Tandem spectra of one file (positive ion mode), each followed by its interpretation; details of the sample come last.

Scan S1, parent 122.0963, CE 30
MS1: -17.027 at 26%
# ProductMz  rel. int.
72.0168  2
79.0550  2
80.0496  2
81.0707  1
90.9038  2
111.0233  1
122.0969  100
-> Ion formula C8H12N+; adduct and structure open. RT 524 s.
Fragment ions: 79.0550 = C6H7+ loss of C2H5N; 80.0496 = C5H6N+ loss of C3H6; 81.0707 = C6H9+ loss of C2H3N; 122.0969 = precursor

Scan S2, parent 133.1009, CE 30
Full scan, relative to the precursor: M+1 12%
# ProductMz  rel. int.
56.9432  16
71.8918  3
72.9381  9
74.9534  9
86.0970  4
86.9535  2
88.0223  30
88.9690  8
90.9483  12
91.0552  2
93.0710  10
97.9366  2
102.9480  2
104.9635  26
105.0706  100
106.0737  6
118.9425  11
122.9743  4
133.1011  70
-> Ion formula C10H13+; adduct and structure open. RT 526 s.
Fragment ions: 93.0710 = C7H9+ loss of C3H4; 105.0706 = C8H9+ loss of C2H4; 133.1011 = precursor

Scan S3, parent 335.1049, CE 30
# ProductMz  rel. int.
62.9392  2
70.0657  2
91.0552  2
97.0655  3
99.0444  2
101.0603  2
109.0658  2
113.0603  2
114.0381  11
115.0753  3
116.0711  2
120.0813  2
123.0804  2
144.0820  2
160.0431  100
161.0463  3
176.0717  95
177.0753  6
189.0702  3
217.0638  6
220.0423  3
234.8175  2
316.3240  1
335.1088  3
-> [M+H]+ of Penicillin G (C16H18N2O4S); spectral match. O=C(O)C1N2C(=O)C(NC(=O)Cc3ccccc3)C2SC1(C)C. RT 529 s.
Fragment ions: 70.0657 = C4H8N+; 91.0552 = C7H7+ benzyl/tropylium; 114.0381 = C5H8NS+; 116.0711 = C5H10NO2+; 120.0813 = C8H10N+; 160.0431 = C6H10NO2S+; 176.0717 = C10H10NO2+; 335.1088 = precursor

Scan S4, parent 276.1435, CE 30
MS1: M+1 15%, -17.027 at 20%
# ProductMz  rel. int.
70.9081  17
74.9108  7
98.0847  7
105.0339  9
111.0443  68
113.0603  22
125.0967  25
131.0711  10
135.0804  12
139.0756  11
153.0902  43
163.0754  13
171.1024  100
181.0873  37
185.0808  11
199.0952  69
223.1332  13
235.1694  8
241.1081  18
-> Likely formula C12H18O6 ([M+NH4]+, ion C12H22NO6+). RT 531 s.
Fragment ions: 105.0339 = C7H5O+; 111.0443 = C6H7O2+; 113.0603 = C6H9O2+; 125.0967 = C8H13O+; 131.0711 = C6H11O3+; 135.0804 = C9H11O+; 139.0756 = C8H11O2+; 163.0754 = C10H11O2+; 171.1024 = C9H15O3+; 181.0873 = C10H13O3+ loss of C2H9NO3; 185.0808 = C9H13O4+ loss of C3H9NO2; 241.1081 = C12H17O5+ loss of H2O + NH3

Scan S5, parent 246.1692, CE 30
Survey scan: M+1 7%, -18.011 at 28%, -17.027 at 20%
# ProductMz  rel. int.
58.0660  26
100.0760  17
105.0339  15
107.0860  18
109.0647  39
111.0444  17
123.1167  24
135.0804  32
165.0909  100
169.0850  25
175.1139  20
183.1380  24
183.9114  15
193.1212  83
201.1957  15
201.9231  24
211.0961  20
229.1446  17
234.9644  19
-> Ion formula C12H24NO4+; adduct and structure open. RT 534 s.
Fragment ions: 105.0339 = C7H5O+; 107.0860 = C8H11+; 109.0647 = C7H9O+; 111.0444 = C6H7O2+; 123.1167 = C9H15+; 135.0804 = C9H11O+; 165.0909 = C10H13O2+ loss of C2H11NO2; 183.1380 = C11H19O2+ loss of CH5NO2; 229.1446 = C12H21O4+ loss of NH3

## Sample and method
Species: Homo sapiens
Mass spectrometer: Agilent 6545 QTOF
Strain: MDA-MB-231
Genotype: KDM2B knockdown (shKDM2B)
Extract: 80% methanol
Material: breast cancer cells
This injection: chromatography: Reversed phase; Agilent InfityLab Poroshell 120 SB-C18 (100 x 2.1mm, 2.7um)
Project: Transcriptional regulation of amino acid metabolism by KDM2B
